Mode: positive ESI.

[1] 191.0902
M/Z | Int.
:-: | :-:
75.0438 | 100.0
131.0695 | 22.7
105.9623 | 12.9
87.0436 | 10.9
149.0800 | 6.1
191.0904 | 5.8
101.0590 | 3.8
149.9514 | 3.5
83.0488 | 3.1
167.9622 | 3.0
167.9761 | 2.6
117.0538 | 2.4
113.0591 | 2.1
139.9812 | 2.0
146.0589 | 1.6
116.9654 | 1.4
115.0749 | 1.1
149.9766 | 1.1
The ion is C8H15O5+. Possibly formed in the source. Retention 2.8 min.
Peak formulas, by exact mass: 191.0904: C8H15O5+ (precursor) | 149.0800: C6H13O4+ | 131.0695: C6H11O3+ | 87.0436: C4H7O2+ | 75.0438: C3H7O2+

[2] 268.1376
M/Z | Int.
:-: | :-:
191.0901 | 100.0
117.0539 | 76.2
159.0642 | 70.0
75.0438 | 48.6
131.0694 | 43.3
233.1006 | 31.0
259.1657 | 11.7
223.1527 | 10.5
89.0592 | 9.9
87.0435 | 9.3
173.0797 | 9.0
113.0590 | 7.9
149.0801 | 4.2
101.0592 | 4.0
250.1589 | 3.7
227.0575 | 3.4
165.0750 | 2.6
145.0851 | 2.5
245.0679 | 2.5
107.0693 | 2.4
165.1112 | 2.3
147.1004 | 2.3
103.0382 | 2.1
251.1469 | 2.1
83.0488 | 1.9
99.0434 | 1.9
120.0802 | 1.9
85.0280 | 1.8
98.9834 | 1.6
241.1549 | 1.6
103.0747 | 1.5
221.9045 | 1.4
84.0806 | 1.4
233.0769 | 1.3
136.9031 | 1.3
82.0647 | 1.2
Likely formula C10H18O7 ([M+NH4]+, ion C10H22NO7+). Retention 2.9 min.
Peak formulas, by exact mass: 233.1006: C10H17O6+ | 191.0901: C8H15O5+ | 173.0797: C8H13O4+ | 159.0642: C7H11O4+ | 149.0801: C6H13O4+ | 131.0694: C6H11O3+ | 117.0539: C5H9O3+ | 113.0590: C6H9O2+ | 89.0592: C4H9O2+ | 87.0435: C4H7O2+ | 75.0438: C3H7O2+
Structure candidates for C10H18O7 [M+NH4]+, most likely first: CC(=O)OCC(CO)OC(CO)COC(C)=O (16%) | [2-acetyloxy-3-(2,3-dihydroxypropoxy)propyl] acetate, CC(=O)OCC(COCC(O)CO)OC(C)=O (9%) | [3-(3-acetyloxy-2-hydroxypropoxy)-2-hydroxypropyl] acetate, CC(=O)OCC(O)COCC(O)COC(C)=O (5%) | CC(=O)OCC(COC(CO)CO)OC(C)=O (in silico) (4%) | [3-(2-acetyloxy-3-hydroxypropoxy)-2-hydroxypropyl] acetate, CC(=O)OCC(O)COCC(CO)OC(C)=O (4%) | not listed (62%)

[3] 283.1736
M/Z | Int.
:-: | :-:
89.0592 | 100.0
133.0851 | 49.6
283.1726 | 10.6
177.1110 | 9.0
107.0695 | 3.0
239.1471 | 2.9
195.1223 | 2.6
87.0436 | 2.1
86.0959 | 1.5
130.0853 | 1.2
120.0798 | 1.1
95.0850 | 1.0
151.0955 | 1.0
Hexaethylene glycol, C12H26O7, [M+H]+, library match (level 2). SMILES OCCOCCOCCOCCOCCOCCO. Retention 2.9 min.
Peak formulas, by exact mass: 283.1726: C12H27O7+ (precursor) | 239.1471: C10H23O6+ | 195.1223: C8H19O5+ | 177.1110: C8H17O4+ | 151.0955: C6H15O4+ | 133.0851: C6H13O3+ | 89.0592: C4H9O2+ | 87.0436: C4H7O2+

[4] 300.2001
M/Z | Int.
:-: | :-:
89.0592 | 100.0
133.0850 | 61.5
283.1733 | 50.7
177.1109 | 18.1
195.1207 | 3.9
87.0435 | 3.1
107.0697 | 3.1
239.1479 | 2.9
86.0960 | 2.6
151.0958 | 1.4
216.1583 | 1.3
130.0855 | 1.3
Hexaethylene glycol, OCCOCCOCCOCCOCCOCCO; C12H26O7, [M+NH4]+. No standard was run. Class: Organooxygen compounds. Retention 2.9 min.
Peak formulas, by exact mass: 283.1733: C12H27O7+ | 133.0850: C6H13O3+ | 89.0592: C4H9O2+
Structure candidates for C12H26O7 [M+NH4]+, most likely first: Hexaethylene glycol, OCCOCCOCCOCCOCCOCCO (95%) | not listed (5%)

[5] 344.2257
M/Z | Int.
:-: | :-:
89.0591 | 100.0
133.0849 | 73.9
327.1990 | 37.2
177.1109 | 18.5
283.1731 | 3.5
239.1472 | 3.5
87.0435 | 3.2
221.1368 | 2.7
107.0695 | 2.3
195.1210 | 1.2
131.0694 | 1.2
heptaethylene glycol, OCCOCCOCCOCCOCCOCCOCCO; C14H30O8, [M+NH4]+. No standard was run. Class: Organooxygen compounds. Retention 3.0 min.
Peak formulas, by exact mass: 327.1990: C14H31O8+ | 177.1109: C8H17O4+ | 133.0849: C6H13O3+ | 89.0591: C4H9O2+
Structure candidates for C14H30O8 [M+NH4]+, most likely first: heptaethylene glycol, OCCOCCOCCOCCOCCOCCOCCO (96%) | not listed (4%)

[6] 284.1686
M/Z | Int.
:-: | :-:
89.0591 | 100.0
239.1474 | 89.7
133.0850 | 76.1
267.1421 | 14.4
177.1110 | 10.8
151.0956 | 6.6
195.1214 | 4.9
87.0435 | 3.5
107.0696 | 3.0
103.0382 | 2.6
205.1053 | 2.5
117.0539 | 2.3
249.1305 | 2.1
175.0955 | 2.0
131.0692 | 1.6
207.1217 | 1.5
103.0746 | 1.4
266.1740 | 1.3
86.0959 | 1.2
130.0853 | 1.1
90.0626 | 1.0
Likely formula C11H22O7 ([M+NH4]+, ion C11H26NO7+). Retention 3.0 min.
Peak formulas, by exact mass: 267.1421: C11H23O7+ | 239.1474: C10H23O6+ | 195.1214: C8H19O5+ | 177.1110: C8H17O4+ | 151.0956: C6H15O4+ | 133.0850: C6H13O3+ | 89.0591: C4H9O2+
Structure candidates for C11H22O7 [M+NH4]+, most likely first: O=COCCOCCOCCOCCOCCO (in silico) (21%) | not listed (79%)

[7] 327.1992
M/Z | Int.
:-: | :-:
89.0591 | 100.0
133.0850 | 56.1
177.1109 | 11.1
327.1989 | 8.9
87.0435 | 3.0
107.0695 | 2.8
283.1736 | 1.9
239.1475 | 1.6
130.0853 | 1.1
The ion is C14H31O8+. Class: Organooxygen compounds. Retention 3.0 min.
Peak formulas, by exact mass: 327.1989: C14H31O8+ (precursor) | 177.1109: C8H17O4+ | 133.0850: C6H13O3+ | 89.0591: C4H9O2+

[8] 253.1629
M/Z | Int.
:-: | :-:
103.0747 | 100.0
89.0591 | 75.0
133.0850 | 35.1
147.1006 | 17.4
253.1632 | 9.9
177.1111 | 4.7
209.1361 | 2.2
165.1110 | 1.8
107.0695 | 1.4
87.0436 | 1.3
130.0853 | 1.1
The ion is C11H25O6+. Class: Organooxygen compounds. Retention 3.0 min.
Peak formulas, by exact mass: 253.1632: C11H25O6+ (precursor) | 177.1111: C8H17O4+ | 147.1006: C7H15O3+ | 133.0850: C6H13O3+ | 103.0747: C5H11O2+ | 89.0591: C4H9O2+

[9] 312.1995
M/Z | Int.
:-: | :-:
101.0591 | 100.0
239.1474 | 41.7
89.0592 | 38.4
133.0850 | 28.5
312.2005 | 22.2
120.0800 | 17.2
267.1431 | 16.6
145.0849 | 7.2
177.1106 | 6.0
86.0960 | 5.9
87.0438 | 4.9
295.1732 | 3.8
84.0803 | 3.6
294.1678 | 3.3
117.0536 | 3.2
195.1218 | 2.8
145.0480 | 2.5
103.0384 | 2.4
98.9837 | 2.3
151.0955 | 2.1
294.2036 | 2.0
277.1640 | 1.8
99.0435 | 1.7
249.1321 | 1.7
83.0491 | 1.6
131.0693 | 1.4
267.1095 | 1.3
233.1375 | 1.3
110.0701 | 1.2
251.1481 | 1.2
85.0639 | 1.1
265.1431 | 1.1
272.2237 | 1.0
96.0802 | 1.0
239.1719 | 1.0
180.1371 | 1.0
Likely formula C13H26O7 ([M+NH4]+, ion C13H30NO7+). Retention 3.1 min.
Peak formulas, by exact mass: 312.2005: C13H30NO7+ (precursor) | 239.1474: C10H23O6+ | 177.1106: C8H17O4+ | 145.0849: C7H13O3+ | 133.0850: C6H13O3+ | 101.0591: C5H9O2+ | 89.0592: C4H9O2+ | 87.0438: C4H7O2+
Structure candidates for C13H26O7 [M+NH4]+, most likely first: CC(=O)COCCOCCOCCOCCOCCO (10%) | OCCOCCOCCOCCOCCOCC1CO1 (9%) | O=CCCOCCOCCOCCOCCOCCO (in silico) (7%) | CCOC(=O)CCOCCOCCOCCOCCO (6%) | not listed (68%)

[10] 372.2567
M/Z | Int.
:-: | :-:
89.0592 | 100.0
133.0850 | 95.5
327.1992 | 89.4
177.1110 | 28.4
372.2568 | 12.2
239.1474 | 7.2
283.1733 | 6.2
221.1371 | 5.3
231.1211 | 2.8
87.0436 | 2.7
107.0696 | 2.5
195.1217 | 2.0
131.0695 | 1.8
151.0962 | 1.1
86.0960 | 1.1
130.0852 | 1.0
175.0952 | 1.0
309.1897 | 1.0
Likely formula C16H34O8 ([M+NH4]+, ion C16H38NO8+). Class: Organooxygen compounds. Retention 3.1 min.
Peak formulas, by exact mass: 372.2568: C16H38NO8+ (precursor) | 327.1992: C14H31O8+ | 283.1733: C12H27O7+ | 239.1474: C10H23O6+ | 177.1110: C8H17O4+ | 133.0850: C6H13O3+ | 89.0592: C4H9O2+
Structure candidates for C16H34O8 [M+NH4]+, most likely first: CCOCCOCCOCCOCCOCCOCCOCCO (20%) | not listed (80%)

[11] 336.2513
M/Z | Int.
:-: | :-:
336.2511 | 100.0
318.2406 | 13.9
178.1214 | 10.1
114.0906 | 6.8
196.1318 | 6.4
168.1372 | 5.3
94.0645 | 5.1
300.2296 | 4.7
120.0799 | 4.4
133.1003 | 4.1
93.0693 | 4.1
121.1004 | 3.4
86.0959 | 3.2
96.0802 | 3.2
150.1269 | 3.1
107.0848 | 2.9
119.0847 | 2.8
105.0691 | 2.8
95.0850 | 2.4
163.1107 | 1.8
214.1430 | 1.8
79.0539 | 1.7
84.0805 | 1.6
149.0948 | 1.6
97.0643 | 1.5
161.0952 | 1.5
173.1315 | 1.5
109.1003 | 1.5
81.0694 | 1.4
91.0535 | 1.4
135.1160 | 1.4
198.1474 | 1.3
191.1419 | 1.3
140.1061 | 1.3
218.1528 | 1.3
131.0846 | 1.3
The ion is C20H34NO3+. Retention 3.1 min.
Peak formulas, by exact mass: 336.2511: C20H34NO3+ (precursor) | 318.2406: C20H32NO2+ | 300.2296: C20H30NO+ | 218.1528: C14H20NO+ | 214.1430: C11H20NO3+ | 198.1474: C11H20NO2+ | 196.1318: C11H18NO2+ | 191.1419: C13H19O+ | 178.1214: C11H16NO+ | 173.1315: C13H17+ | 168.1372: C10H18NO+ | 163.1107: C11H15O+ | 161.0952: C11H13O+ | 150.1269: C10H16N+ | 149.0948: C10H13O+ | 140.1061: C8H14NO+ | 135.1160: C10H15+ | 133.1003: C10H13+ | 131.0846: C10H11+ | 121.1004: C9H13+ | 120.0799: C8H10N+ | 119.0847: C9H11+ | 114.0906: C6H12NO+ | 109.1003: C8H13+ | 107.0848: C8H11+ | 105.0691: C8H9+ | 97.0643: C6H9O+ | 96.0802: C6H10N+ | 95.0850: C7H11+ | 94.0645: C6H8N+ | 93.0693: C7H9+ | 91.0535: C7H7+ | 86.0959: C5H12N+ | 84.0805: C5H10N+ | 81.0694: C6H9+ | 79.0539: C6H7+

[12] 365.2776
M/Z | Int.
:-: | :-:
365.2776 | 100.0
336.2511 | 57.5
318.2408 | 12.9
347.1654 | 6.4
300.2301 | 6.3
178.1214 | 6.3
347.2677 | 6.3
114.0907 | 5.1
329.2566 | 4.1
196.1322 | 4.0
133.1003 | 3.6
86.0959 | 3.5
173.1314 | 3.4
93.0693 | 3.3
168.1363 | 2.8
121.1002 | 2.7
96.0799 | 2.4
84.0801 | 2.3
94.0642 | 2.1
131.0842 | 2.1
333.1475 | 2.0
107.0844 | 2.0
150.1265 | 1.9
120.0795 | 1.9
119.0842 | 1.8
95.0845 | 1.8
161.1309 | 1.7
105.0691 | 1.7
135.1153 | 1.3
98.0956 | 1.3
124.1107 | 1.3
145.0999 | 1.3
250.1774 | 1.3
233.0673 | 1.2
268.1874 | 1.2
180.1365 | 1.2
Likely formula C21H36N2O3 ([M+H]+, ion C21H37N2O3+). Retention 3.1 min.
Peak formulas, by exact mass: 365.2776: C21H37N2O3+ (precursor) | 347.2677: C21H35N2O2+ | 336.2511: C20H34NO3+ | 329.2566: C21H33N2O+ | 318.2408: C20H32NO2+ | 300.2301: C20H30NO+ | 196.1322: C11H18NO2+ | 178.1214: C11H16NO+ | 173.1314: C13H17+ | 168.1363: C10H18NO+ | 133.1003: C10H13+ | 121.1002: C9H13+ | 114.0907: C6H12NO+ | 96.0799: C6H10N+ | 93.0693: C7H9+ | 86.0959: C5H12N+ | 84.0801: C5H10N+

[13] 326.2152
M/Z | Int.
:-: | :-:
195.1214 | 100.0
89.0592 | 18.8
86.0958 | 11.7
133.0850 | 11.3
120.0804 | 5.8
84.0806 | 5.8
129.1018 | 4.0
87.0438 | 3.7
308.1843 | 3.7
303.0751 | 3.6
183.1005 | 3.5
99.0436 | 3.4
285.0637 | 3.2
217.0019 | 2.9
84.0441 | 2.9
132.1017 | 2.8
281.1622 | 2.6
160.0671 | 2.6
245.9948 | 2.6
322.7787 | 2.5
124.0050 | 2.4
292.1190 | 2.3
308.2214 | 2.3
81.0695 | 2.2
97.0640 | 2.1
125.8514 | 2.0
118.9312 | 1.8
The ion is C14H32NO7+. Another ion of the same compound would help confirm this. Retention 3.1 min.
Peak formulas, by exact mass: 195.1214: C8H19O5+ | 133.0850: C6H13O3+ | 120.0804: C8H10N+ | 89.0592: C4H9O2+ | 86.0958: C5H12N+ | 84.0806: C5H10N+

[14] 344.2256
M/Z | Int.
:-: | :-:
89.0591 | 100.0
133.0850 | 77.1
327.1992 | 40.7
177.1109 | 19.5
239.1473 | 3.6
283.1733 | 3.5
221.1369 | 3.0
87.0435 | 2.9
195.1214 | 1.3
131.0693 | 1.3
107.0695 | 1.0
heptaethylene glycol, OCCOCCOCCOCCOCCOCCOCCO; C14H30O8, [M+NH4]+. No standard was run. Retention 3.1 min.
Peak formulas, by exact mass: 327.1992: C14H31O8+ | 177.1109: C8H17O4+ | 133.0850: C6H13O3+ | 89.0591: C4H9O2+
Structure candidates for C14H30O8 [M+NH4]+, most likely first: heptaethylene glycol, OCCOCCOCCOCCOCCOCCOCCO (96%) | not listed (4%)

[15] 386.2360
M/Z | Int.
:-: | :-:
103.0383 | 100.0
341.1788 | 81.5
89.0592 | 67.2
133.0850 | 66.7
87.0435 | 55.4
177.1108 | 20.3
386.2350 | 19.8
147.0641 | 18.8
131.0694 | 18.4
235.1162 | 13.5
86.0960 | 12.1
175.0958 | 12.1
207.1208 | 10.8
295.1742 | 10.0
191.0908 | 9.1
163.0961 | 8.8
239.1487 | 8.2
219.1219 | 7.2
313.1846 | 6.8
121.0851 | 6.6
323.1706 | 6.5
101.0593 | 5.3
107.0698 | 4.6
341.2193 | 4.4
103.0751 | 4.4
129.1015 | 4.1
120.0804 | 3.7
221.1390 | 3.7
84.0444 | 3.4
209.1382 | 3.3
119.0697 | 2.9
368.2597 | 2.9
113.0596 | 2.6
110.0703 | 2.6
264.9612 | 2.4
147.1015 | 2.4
Likely formula C16H32O9 ([M+NH4]+, ion C16H36NO9+). Retention 3.1 min.
Peak formulas, by exact mass: 386.2350: C16H36NO9+ (precursor) | 341.1788: C14H29O9+ | 313.1846: C13H29O8+ | 207.1208: C9H19O5+ | 191.0908: C8H15O5+ | 177.1108: C8H17O4+ | 175.0958: C8H15O4+ | 163.0961: C7H15O4+ | 147.0641: C6H11O4+ | 133.0850: C6H13O3+ | 131.0694: C6H11O3+ | 121.0851: C5H13O3+ | 107.0698: C4H11O3+ | 103.0751: C5H11O2+ | 103.0383: C4H7O3+ | 101.0593: C5H9O2+ | 89.0592: C4H9O2+ | 87.0435: C4H7O2+
Structure candidates for C16H32O9 [M+NH4]+, most likely first: CCOC(=O)COCCOCCOCCOCCOCCOCCO (14%) | not listed (86%)

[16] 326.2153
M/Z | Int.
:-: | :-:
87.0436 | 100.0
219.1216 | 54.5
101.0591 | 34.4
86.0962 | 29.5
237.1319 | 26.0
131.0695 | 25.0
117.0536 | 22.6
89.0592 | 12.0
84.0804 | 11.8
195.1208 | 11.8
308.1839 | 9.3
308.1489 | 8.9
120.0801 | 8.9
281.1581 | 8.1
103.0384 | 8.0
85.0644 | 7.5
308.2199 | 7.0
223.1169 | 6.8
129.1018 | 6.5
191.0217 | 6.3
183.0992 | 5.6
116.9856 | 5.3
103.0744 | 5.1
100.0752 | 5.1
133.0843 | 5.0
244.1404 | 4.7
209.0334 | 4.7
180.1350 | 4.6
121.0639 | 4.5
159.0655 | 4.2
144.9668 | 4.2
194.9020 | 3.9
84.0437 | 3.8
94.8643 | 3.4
The ion is C14H32NO7+. Retention 3.3 min.
Peak formulas, by exact mass: 281.1581: C12H25O7+ | 237.1319: C10H21O6+ | 223.1169: C9H19O6+ | 195.1208: C8H19O5+ | 133.0843: C6H13O3+ | 131.0695: C6H11O3+ | 121.0639: C8H9O+ | 117.0536: C5H9O3+ | 103.0744: C5H11O2+ | 103.0384: C4H7O3+ | 101.0591: C5H9O2+ | 89.0592: C4H9O2+ | 87.0436: C4H7O2+ | 85.0644: C5H9O+

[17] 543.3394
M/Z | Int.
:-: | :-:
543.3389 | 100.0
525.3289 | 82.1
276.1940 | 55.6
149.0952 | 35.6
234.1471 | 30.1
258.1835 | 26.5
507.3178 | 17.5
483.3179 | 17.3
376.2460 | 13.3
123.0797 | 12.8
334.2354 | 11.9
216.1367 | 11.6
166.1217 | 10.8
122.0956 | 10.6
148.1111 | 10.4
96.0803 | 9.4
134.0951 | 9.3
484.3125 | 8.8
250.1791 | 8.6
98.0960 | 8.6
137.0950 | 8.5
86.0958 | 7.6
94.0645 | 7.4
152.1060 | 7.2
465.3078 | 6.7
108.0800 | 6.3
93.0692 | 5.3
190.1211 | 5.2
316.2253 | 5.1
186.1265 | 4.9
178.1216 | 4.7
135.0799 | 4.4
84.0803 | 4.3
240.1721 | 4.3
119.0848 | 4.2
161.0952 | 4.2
The ion is C31H47N2O6+. Retention 3.3 min.
Peak formulas, by exact mass: 543.3389: C31H47N2O6+ (precursor) | 525.3289: C31H45N2O5+ | 507.3178: C31H43N2O4+ | 483.3179: C29H43N2O4+ | 465.3078: C29H41N2O3+ | 376.2460: C22H34NO4+ | 334.2354: C20H32NO3+ | 316.2253: C20H30NO2+ | 276.1940: C17H26NO2+ | 258.1835: C17H24NO+ | 250.1791: C15H24NO2+ | 240.1721: C17H22N+ | 234.1471: C14H20NO2+ | 216.1367: C14H18NO+ | 190.1211: C12H16NO+ | 186.1265: C13H16N+ | 178.1216: C11H16NO+ | 166.1217: C10H16NO+ | 161.0952: C11H13O+ | 152.1060: C9H14NO+ | 149.0952: C10H13O+ | 148.1111: C10H14N+ | 137.0950: C9H13O+ | 135.0799: C9H11O+ | 134.0951: C9H12N+ | 123.0797: C8H11O+ | 122.0956: C8H12N+ | 119.0848: C9H11+ | 108.0800: C7H10N+ | 98.0960: C6H12N+ | 96.0803: C6H10N+ | 94.0645: C6H8N+ | 93.0692: C7H9+ | 86.0958: C5H12N+ | 84.0803: C5H10N+

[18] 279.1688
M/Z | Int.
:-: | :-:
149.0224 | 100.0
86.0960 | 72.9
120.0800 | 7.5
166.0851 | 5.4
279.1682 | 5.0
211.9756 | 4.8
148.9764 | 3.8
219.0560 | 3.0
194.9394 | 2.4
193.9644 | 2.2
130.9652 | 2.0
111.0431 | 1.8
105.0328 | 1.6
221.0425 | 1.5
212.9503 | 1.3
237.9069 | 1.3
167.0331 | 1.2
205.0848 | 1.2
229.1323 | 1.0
Likely formula C15H22N2O3 ([M+H]+, ion C15H23N2O3+). Class: Carboxylic acids and derivatives. Retention 3.3 min.
Peak formulas, by exact mass: 279.1682: C15H23N2O3+ (precursor) | 166.0851: C9H12NO2+ | 149.0224: C8H5O3+ | 120.0800: C8H10N+ | 86.0960: C5H12N+
Structure candidates for C15H22N2O3 [M+H]+, most likely first: H-Ile-Phe, CCC(C)C(N)C(=O)NC(Cc1ccccc1)C(=O)O (17%) | H-Leu-Phe-OH, CC(C)CC(N)C(=O)NC(Cc1ccccc1)C(=O)O (6%) | not listed (77%)

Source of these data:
Source given for the study: environmental samples
Mass spectrometer: Q Exactive
Preparation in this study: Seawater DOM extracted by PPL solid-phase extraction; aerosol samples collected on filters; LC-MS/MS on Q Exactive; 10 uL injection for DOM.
Sample: time: time point A; setting: BEAST 2018 mesocosm experiment; material: sea spray aerosol; bloom: 2
Data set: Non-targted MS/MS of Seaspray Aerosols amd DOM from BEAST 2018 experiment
